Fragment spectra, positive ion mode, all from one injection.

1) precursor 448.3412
60.0812		243 (C3H10N+)
67.0547		97 (C5H7+)
69.0699		41 (C5H9+)
79.0545		46 (C6H7+)
81.0700		196 (C6H9+)
85.0284		1000 (C4H5O2+)
93.0701		67 (C7H9+)
95.0855		198 (C7H11+)
98.9844		55
107.0857		52 (C8H11+)
109.1009		52 (C8H13+)
135.0940		46
136.9998		201
139.9054		48
155.0104		211
230.9974		47
313.2736		71
448.3428		646 (C27H46NO4+ (precursor))
Best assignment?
Level 3: C27H45NO4 | [M+H]+ | CAR 20:4 or isomer. Double-bond position and branching are not determined. Belongs to acylcarnitine. Retention 6.5 min.

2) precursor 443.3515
81.0699		570 (C6H9+)
95.0855		917 (C7H11+)
107.0853		638 (C8H11+)
109.1010		717 (C8H13+)
119.0853		617 (C9H11+)
121.1011		884 (C9H13+)
133.1010		460 (C10H13+)
135.1167		549 (C10H15+)
147.1165		440 (C11H15+)
149.1324		832 (C11H17+)
159.1165		495 (C12H15+)
161.1324		1000 (C12H17+)
173.1321		519 (C13H17+)
175.1475		590 (C13H19+)
177.1634		618 (C13H21+)
189.1630		450 (C14H21+)
425.3418		993 (C29H45O2+ (loss of H2O))
443.3541		784 (C29H47O3+ (precursor))
What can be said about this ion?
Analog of 22-Hydoxy-2-hopen-1-one (CC(C)(O)C1CCC2(C)C1CCC1(C)C2CCC2C3(C)C(=O)C=CC(C)(C)C3CCC21C); mass difference +1.9793, +O -CH2. That gives C29H46O3 ([M+H]+). The scaffold is a hypothesis. Retention 6.4 min.

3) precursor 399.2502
55.0547		331 (C4H7+)
57.0703		831 (C4H9+)
59.0495		67 (C3H7O+)
83.0856		374 (C6H11+)
98.9841		220 (H4O4P+)
101.0960		533 (C6H13O+)
124.9998		78 (C2H6O4P+)
143.0102		197 (C2H8O5P+)
199.0727		1000 (C6H16O5P+)
200.0765		37
243.0988		33
299.1611		305 (C12H28O6P+)
399.2490		34 (C18H40O7P+ (precursor))
What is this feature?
Best structure, with high confidence: Tri(butoxyethyl)phosphate, CCCCOCCOP(=O)(OCCOCCCC)OCCOCCCC (C18H39O7P, [M+H]+). Class: Organic phosphoric acids and derivatives. Retention 6.5 min.
Candidates for C18H39O7P [M+H]+, with the chance of each: Tri(butoxyethyl)phosphate, CCCCOCCOP(=O)(OCCOCCCC)OCCOCCCC: 0.97; other: 0.03

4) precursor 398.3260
60.0811		134 (C3H10N+)
85.0284		1000 (C4H5O2+)
339.2531		32
398.3254		401 (C23H44NO4+ (precursor))
Which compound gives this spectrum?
The ion is C23H44NO4+. Class: Fatty Acyls. Retention 6.3 min.

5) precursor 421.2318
141.0882		25 (C6H14NaO2+)
146.9816		435 (C2H5NaO4P+)
203.0440		64 (C6H13NaO4P+)
221.0546		134 (C6H15NaO5P+)
321.1432		364 (C12H27NaO6P+)
322.1485		22
421.2319		1000 (C18H39NaO7P+ (precursor))
Best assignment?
Ion C18H39NaO7P+, likely [M+Na]+ of C18H39O7P; structure open. Class: Organic phosphoric acids and derivatives. Retention 6.6 min.
Candidates for C18H39O7P [M+Na]+, with the chance of each: Tri(butoxyethyl)phosphate, CCCCOCCOP(=O)(OCCOCCCC)OCCOCCCC: 0.17; other: 0.83

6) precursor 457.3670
95.0854		351 (C7H11+)
105.0697		338 (C8H9+)
107.0853		403 (C8H11+)
109.1011		405 (C8H13+)
119.0854		384 (C9H11+)
121.1012		433 (C9H13+)
135.1167		346 (C10H15+)
145.1011		384 (C11H13+)
147.1167		362 (C11H15+)
159.1164		448 (C12H15+)
161.1324		381 (C12H17+)
173.1324		356 (C13H17+)
175.1485		593 (C13H19+)
187.1476		632 (C14H19+)
201.1636		648 (C15H21+)
205.1583		443 (C14H21O+)
215.1794		1000 (C16H23+)
439.3560		329 (C30H47O2+ (loss of H2O))
Which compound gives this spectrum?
Ion C30H49O3+, likely [M+H]+ of C30H48O3; structure open. Class: Prenol lipids. Retention 6.6 min.

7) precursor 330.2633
57.0704		91 (C4H9+)
67.0547		36 (C5H7+)
69.0701		101 (C5H9+)
76.0395		1000 (C2H6NO2+)
81.0701		88 (C6H9+)
83.0857		89 (C6H11+)
93.0698		36 (C7H9+)
95.0855		87 (C7H11+)
97.1012		89 (C7H13+)
107.0856		42 (C8H11+)
121.1008		155 (C9H13+)
135.1171		99 (C10H15+)
149.1323		39 (C11H17+)
219.2105		76 (C16H27+)
312.2521		118 (C18H34NO3+ (loss of H2O))
Identity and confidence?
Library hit: 3-hydroxyhexadecanoyl glycine; C18H35NO4; [M+H]+; CCCCCCCCCCCCCC(O)CC(=O)NCC(=O)O. Chain isomers are possible. (Organic acids and derivatives / Carboxylic acids and derivatives). Retention 6.5 min.

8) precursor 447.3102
59.0269		48
69.0703		57 (C5H9+)
85.0285		125 (C4H5O2+)
90.9534		51
95.0854		103 (C7H11+)
121.1010		63 (C9H13+)
147.1170		67 (C11H15+)
159.1178		85
161.1322		444 (C12H17+)
251.2129		68
255.2101		615 (C19H27+)
273.2212		1000 (C19H29O+)
419.1801		62
Which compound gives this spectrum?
The ion is C27H43O5+. Retention 6.3 min.

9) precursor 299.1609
55.0546		485 (C4H7+)
57.0703		1000 (C4H9+)
58.8878		34
59.0494		91 (C3H7O+)
83.0855		452 (C6H11+)
97.1001		38
98.9840		233 (H4O4P+)
101.0961		659 (C6H13O+)
124.9998		43
134.8513		44
143.0104		239 (C2H8O5P+)
179.0340		62
197.0440		76
199.0729		913 (C6H16O5P+)
228.0310		42
266.9945		43
299.1590		172 (C12H28O6P+ (precursor))
What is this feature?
Neutral formula C12H27O6P ([M+H]+); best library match Bis(2-butoxyethyl) hydrogen phosphate, SMILES CCCCOCCOP(=O)(O)OCCOCCCC. May be an in-source fragment of scan 3. Retention 6.6 min.

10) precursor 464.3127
58.0655		41 (C3H8N+)
67.0545		73 (C5H7+)
69.0701		64 (C5H9+)
81.0700		68 (C6H9+)
83.0855		42 (C6H11+)
84.0807		70 (C5H10N+)
95.0853		104 (C7H11+)
97.1012		39
98.9841		53 (H4O4P+)
109.1010		50 (C8H13+)
155.0104		63 (C3H8O5P+)
292.2990		1000 (C20H38N+)
293.3015		122
310.3096		699 (C20H40NO+)
311.3111		75
390.2757		97 (C20H41NO4P+ (loss of C3H6O2))
446.3021		254 (C23H45NO5P+ (loss of H2O))
464.3123		246 (C23H47NO6P+ (precursor))
What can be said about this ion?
Ion C23H47NO6P+, likely [M+H]+ of C23H46NO6P; structure open. Class: Glycerophospholipids. Retention 6.6 min.
Candidates for C23H46NO6P [M+H]+, with the chance of each: CCCCCC=CCC=CCCCCCCCCNCCOP(=O)(O)OCC(O)CO (in silico): 0.13; other: 0.87

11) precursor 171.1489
55.0547		89 (C4H7+)
72.0446		599 (C3H6NO+ (loss of C6H13N))
72.9371		45
83.0855		188 (C6H11+ (loss of C3H8N2O))
88.9524		151
89.0709		809 (C3H9N2O+ (loss of C6H10))
89.9399		104
90.9477		28
92.0497		31
107.9505		104
125.9609		52
130.9663		225
143.0857		94
147.9440		37
148.9773		413
156.0935		392
171.1490		1000 (C9H19N2O+ (precursor))
What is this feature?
Ion C9H19N2O+, likely [M+H]+ of C9H18N2O; structure open. Retention 6.4 min.
Candidates for C9H18N2O [M+H]+, with the chance of each: 3-Cyclohexyl-1,1-dimethylurea, CN(C)C(=O)NC1CCCCC1: 0.27; other: 0.73

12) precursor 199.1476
55.0548		18 (C4H7+)
74.0966		334
91.0541		76 (C7H7+)
100.0756		93
117.9594		35
129.0708		16
134.9732		15
142.0776		21
143.0850		143 (C11H11+ (loss of C4H8))
156.0926		18
157.1010		422 (C12H13+ (loss of C3H6))
158.1057		32
158.1534		17
170.1088		32
171.1166		195 (C13H15+ (loss of C2H4))
184.1243		23
199.1478		1000 (C15H19+ (precursor))
Identity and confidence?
The ion is C15H19+. Retention 6.4 min.

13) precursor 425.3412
60.0812		161
81.0700		165 (C6H9+)
85.0284		1000 (C4H5O2+)
95.0855		278 (C7H11+)
97.0648		255 (C6H9O+)
107.0855		191 (C8H11+)
109.1012		208 (C8H13+)
119.0856		220 (C9H11+)
121.1011		191 (C9H13+)
133.1010		146 (C10H13+)
135.1166		150 (C10H15+)
147.1166		164 (C11H15+)
159.1168		223 (C12H15+)
161.1325		149 (C12H17+)
173.1322		143 (C13H17+)
175.1483		242 (C13H19+)
189.1637		153 (C14H21+)
425.3428		628 (C29H45O2+ (precursor))
Annotation?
The ion is C29H45O2+. Retention 6.5 min.

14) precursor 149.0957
79.0543		125 (C6H7+ (loss of C4H6O))
81.0700		105 (C6H9+ (loss of C4H4O))
89.0050		24
90.9030		37
93.0699		468 (C7H9+ (loss of C3H4O))
105.0333		35 (C7H5O+ (loss of C3H8))
105.0697		52 (C8H9+ (loss of C2H4O))
107.0855		228 (C8H11+ (loss of C2H2O))
116.0616		25
119.0852		35 (C9H11+ (loss of CH2O))
121.0281		192
121.0647		23 (C8H9O+ (loss of C2H4))
121.1011		370 (C9H13+ (loss of CO))
130.0283		43
131.0853		102 (C10H11+ (loss of H2O))
135.9165		24
149.0959		1000 (C10H13O+ (precursor))
Identity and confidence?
The ion is C10H13O+. Retention 6.3 min.

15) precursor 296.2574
109.1009		36
110.0599		141 (C6H8NO+)
232.9267		67
250.2523		113 (C17H32N+ (loss of CH2O2))
250.9379		39
278.2472		1000 (C18H32NO+ (loss of H2O))
279.2513		81
296.2571		35 (C18H34NO2+ (precursor))
Best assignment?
The ion is C18H34NO2+. Retention 6.7 min.

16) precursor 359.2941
67.0545		221 (C5H7+)
81.0699		657 (C6H9+)
83.0855		166 (C6H11+)
93.0698		307 (C7H9+)
95.0854		899 (C7H11+)
107.0854		498 (C8H11+)
109.1010		489 (C8H13+)
121.1010		784 (C9H13+)
123.1166		180 (C9H15+)
135.1166		948 (C10H15+)
147.1163		176 (C11H15+)
149.1322		681 (C11H17+)
161.1321		166 (C12H17+)
163.1478		353 (C12H19+)
177.1635		194 (C13H21+)
181.1217		165 (C11H17O2+)
195.1376		294 (C12H19O2+)
359.2940		1000 (C24H39O2+ (precursor))
Which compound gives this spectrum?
C24H40O3, seen as [M+H-H2O]+. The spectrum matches Lithocholic acid, CC(CCC(=O)O)C1CCC2C3CCC4CC(O)CCC4(C)C3CCC12C (MSI level 2). Class: Lipids and lipid-like molecules > Steroids and steroid derivatives. Retention 6.6 min.

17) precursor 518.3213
86.0964		165 (C5H12N+)
104.1068		1000 (C5H14NO+)
146.9816		172 (C2H5NaO4P+)
313.2731		89 (C19H37O3+)
459.2473		382 (C21H41NaO7P+ (loss of C3H9N))
460.2508		42
518.3196		67 (C24H50NNaO7P+ (precursor))
Identity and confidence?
C24H50NO7P, seen as [M+Na]+: LPC 16:0. The spectrum gives chain length, not branching or attachment site. (lysophosphatidylcholine). Retention 6.3 min.

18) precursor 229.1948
65.0171		51
85.9613		49
95.0855		92 (C7H11+)
119.0856		73 (C9H11+)
133.1003		75 (C10H13+ (loss of C7H12))
145.1015		61 (C11H13+ (loss of C6H12))
147.1175		81 (C11H15+ (loss of C6H10))
148.0871		55
155.0098		97
159.1167		128 (C12H15+ (loss of C5H10))
171.1171		57 (C13H15+ (loss of C4H10))
173.1326		79 (C13H17+ (loss of C4H8))
187.1475		74 (C14H19+ (loss of C3H6))
229.1947		1000 (C17H25+ (precursor))
Annotation?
The ion is C17H25+. Retention 6.4 min.
Candidates, with the chance of each: Acetylcedrene, CC(=O)C1=C(C)C2CC3(C1)C(C)CCC3C2(C)C as [M+H-H2O]+: 0.07; CC1CC2C3C4C5CC6CC4(C65C)C3(C)C12C as [M+H]+ (in silico): 0.03; other: 0.90

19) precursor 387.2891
81.0699		100 (C6H9+)
85.0285		1000 (C4H5O2+)
95.0853		118 (C7H11+)
105.0697		248 (C8H9+)
107.0854		90 (C8H11+)
123.0439		112 (C7H7O2+)
133.1012		78 (C10H13+)
135.1175		75 (C10H15+)
137.0594		128 (C8H9O2+)
144.1014		73
159.1169		311 (C12H15+)
163.0753		126 (C10H11O2+)
165.0912		93 (C10H13O2+)
173.1320		111 (C13H17+)
199.1462		86
309.0935		84
369.2787		460 (C25H37O2+ (loss of H2O))
387.2870		305 (C25H39O3+ (precursor))
Identity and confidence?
The ion is C25H39O3+. Retention 6.3 min.

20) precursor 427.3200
81.0697		63 (C6H9+)
95.0854		140 (C7H11+)
107.0852		74 (C8H11+)
109.1013		70 (C8H13+)
119.0857		96 (C9H11+)
121.1011		74 (C9H13+)
133.1007		53 (C10H13+)
135.1163		53 (C10H15+)
161.1325		112 (C12H17+)
166.0526		58
175.1474		66 (C13H19+)
189.1632		57 (C14H21+)
201.1632		80 (C15H21+)
203.1429		80 (C14H19O+)
217.1591		98 (C15H21O+)
219.1749		86 (C15H23O+)
364.2838		61
427.3188		1000 (C28H43O3+ (precursor))
Which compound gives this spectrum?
The ion is C28H43O3+. Retention 6.5 min.

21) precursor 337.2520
81.0701		113 (C6H9+)
95.0853		149 (C7H11+)
105.0699		62 (C8H9+)
107.0855		262 (C8H11+)
109.1009		247 (C8H13+)
119.0852		103 (C9H11+)
121.1010		206 (C9H13+)
133.1010		239 (C10H13+)
135.1166		109 (C10H15+)
145.1012		138 (C11H13+)
147.1164		65 (C11H15+)
159.1164		60 (C12H15+)
173.1323		62 (C13H17+)
175.1483		146 (C13H19+)
209.1326		142 (C16H17+)
255.1732		63 (C18H23O+ (loss of C6H10))
319.2401		175
337.2523		1000 (C24H33O+ (precursor))
Annotation?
The ion is C24H33O+. Retention 6.4 min.

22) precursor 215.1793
57.0704		39 (C4H9+)
74.0966		54
81.0700		39 (C6H9+)
84.9598		39
95.0854		44 (C7H11+)
105.0698		51 (C8H9+)
107.0853		38 (C8H11+)
109.1011		43 (C8H13+)
131.0854		173 (C10H11+ (loss of C6H12))
133.1002		36 (C10H13+ (loss of C6H10))
133.9273		53
145.1008		154 (C11H13+ (loss of C5H10))
151.9374		224
159.1168		225 (C12H15+ (loss of C4H8))
173.1320		171 (C13H17+ (loss of C3H6))
176.9382		48
187.1482		32 (C14H19+ (loss of C2H4))
215.1794		1000 (C16H23+ (precursor))
Identity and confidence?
The ion is C16H23+. Retention 6.7 min.

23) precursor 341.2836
67.0545		67 (C5H7+)
81.0699		178 (C6H9+)
93.0697		63 (C7H9+)
95.0854		188 (C7H11+)
107.0855		66 (C8H11+)
119.0856		66 (C9H11+)
121.1011		149 (C9H13+)
135.1165		134 (C10H15+)
145.1009		65 (C11H13+)
147.1165		137 (C11H15+)
149.1327		66 (C11H17+)
159.1169		73 (C12H15+)
175.1475		72 (C13H19+)
187.1483		116 (C14H19+)
213.1639		133 (C16H21+)
227.1788		65 (C17H23+)
323.2724		736 (C24H35+ (loss of H2O))
341.2838		1000 (C24H37O+ (precursor))
What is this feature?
The ion is C24H37O+. Class: Steroids and steroid derivatives. Retention 6.6 min.
Candidates, with the chance of each: CC(CCC=O)C1CCC2C3CCC4CC(O)CCC4(C)C3=CCC12C as [M+H-H2O]+: 0.04; CC(=O)CCCC1CCC2C3CC=C4CC(O)CCC4(C)C3CCC12C as [M+H-H2O]+: 0.03; Lithocholic acid, CC(CCC(=O)O)C1CCC2C3CCC4CC(O)CCC4(C)C3CCC12C as [M+H-2H2O]+: 0.03; other: 0.90

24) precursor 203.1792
81.0701		114 (C6H9+)
93.0702		78 (C7H9+)
95.0854		369 (C7H11+)
97.1015		67 (C7H13+)
105.0702		263 (C8H9+ (loss of C7H14))
107.0860		275 (C8H11+ (loss of C7H12))
109.1016		318 (C8H13+ (loss of C7H10))
119.0858		259 (C9H11+ (loss of C6H12))
121.1012		190 (C9H13+ (loss of C6H10))
133.1015		333 (C10H13+ (loss of C5H10))
147.1172		349 (C11H15+ (loss of C4H8))
159.1171		118 (C12H15+ (loss of C3H8))
161.0962		94
161.1334		296
169.0790		57
175.1490		91 (C13H19+ (loss of C2H4))
185.1329		91
203.1790		1000 (C15H23+ (precursor))
What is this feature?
The ion is C15H23+. Retention 6.3 min.

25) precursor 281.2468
55.0547		353 (C4H7+)
67.0545		437 (C5H7+)
69.0701		786 (C5H9+)
81.0699		985 (C6H9+)
83.0856		1000 (C6H11+)
93.0698		292 (C7H9+)
95.0854		858 (C7H11+)
97.1011		674 (C7H13+)
107.0854		327 (C8H11+)
109.1012		561 (C8H13+)
121.1010		613 (C9H13+)
123.1167		299 (C9H15+)
133.1010		318 (C10H13+)
135.1167		481 (C10H15+)
149.1325		405 (C11H17+)
245.2261		345 (C18H29+ (loss of 2 H2O))
263.2366		470 (C18H31O+ (loss of H2O))
281.2478		527 (C18H33O2+ (precursor))
What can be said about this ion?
The ion is C18H33O2+. Class: Fatty Acyls. Retention 6.5 min.

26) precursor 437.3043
95.0854		276 (C7H11+)
107.0854		252 (C8H11+)
119.0856		373 (C9H11+)
121.1011		183 (C9H13+)
133.1013		201 (C10H13+)
145.1011		422 (C11H13+)
147.1164		241 (C11H15+)
159.1170		353 (C12H15+)
161.1327		455 (C12H17+)
173.1325		312 (C13H17+)
175.1481		238 (C13H19+)
185.1322		1000 (C14H17+)
187.1476		529 (C14H19+)
199.1479		301 (C15H19+)
231.1375		335 (C15H19O2+)
233.1535		357 (C15H21O2+)
391.2987		242 (C28H39O+ (loss of CH2O2))
437.3029		953 (C29H41O3+ (precursor))
What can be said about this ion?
The ion is C29H41O3+. Retention 6.5 min.

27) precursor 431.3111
60.0447		99 (C2H6NO+)
81.0701		42 (C6H9+)
95.0854		48 (C7H11+)
97.1011		50 (C7H13+)
106.0498		356 (C3H8NO3+)
116.0343		158 (C4H6NO3+)
145.0607		1000 (C5H9N2O3+)
163.0717		51 (C5H11N2O4+)
273.2205		56 (C19H29O+)
280.2623		131 (C18H34NO+)
298.2736		137 (C18H36NO2+)
326.2681		192 (C19H36NO3+)
395.2888		113 (C22H39N2O4+ (loss of 2 H2O))
413.3006		229 (C22H41N2O5+ (loss of H2O))
Best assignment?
Ion C22H43N2O6+, likely [M+H]+ of C22H42N2O6; structure open. Class: Carboxylic acids and derivatives. Retention 6.3 min.
Candidates for C22H42N2O6 [M+H]+, with the chance of each: N-3-hydroxy-13-methyl-hexadecanoyl glycyl-serine, CC(C)CCCCCCCCCCCC(O)CC(=O)NCC(=O)NC(CO)C(=O)O: 0.30; CCCCCCCCCCCCCCC(O)CC(=O)NCC(=O)NC(CO)C(=O)O (in silico): 0.03; CCCC(C)CCCCCCCCCC(O)CC(=O)NCC(=O)NC(CO)C(=O)O: 0.03; other: 0.64

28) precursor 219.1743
81.0698		69 (C6H9+)
95.0854		199 (C7H11+)
105.0701		59 (C8H9+)
107.0856		223 (C8H11+)
112.8605		50
121.1013		107 (C9H13+ (loss of C6H10O))
123.0802		71 (C8H11O+ (loss of C7H12))
133.1015		51 (C10H13+ (loss of C5H10O))
135.1160		173 (C10H15+ (loss of C5H8O))
145.1011		115 (C11H13+ (loss of C4H10O))
147.1167		70 (C11H15+ (loss of C4H8O))
154.9742		53
159.1168		75 (C12H15+ (loss of C3H8O))
161.1328		74 (C12H17+ (loss of C3H6O))
173.1322		87 (C13H17+ (loss of C2H6O))
198.9319		50
201.1637		290 (C15H21+ (loss of H2O))
219.1741		1000 (C15H23O+ (precursor))
Identity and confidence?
The ion is C15H23O+. Retention 6.7 min.

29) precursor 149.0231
65.0389		45 (C5H5+ (loss of C3O3))
79.0543		17
81.0699		18
91.0542		12
93.0334		26 (C6H5O+ (loss of C2O2))
93.0699		70
98.0361		11
105.0698		15
107.0855		29
111.0439		11
121.0283		258 (C7H5O2+ (loss of CO))
121.1010		42
122.0314		10
149.0232		1000 (C8H5O3+ (precursor))
Which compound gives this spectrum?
The ion is C8H5O3+. Retention 6.7 min.

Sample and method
Source: Mus musculus
MS platform: Q Exactive
Time: surgery
Material: stool
Method: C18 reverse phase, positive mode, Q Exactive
Extract: methanol-water (1:1)
Sleep: sleep deprivation
Latitude and longitude as deposited: 42.06 N, 87.67 W
Strain: C57BL/6N
Treatment: MV
Title: ONR Primary - Stool
MassIVE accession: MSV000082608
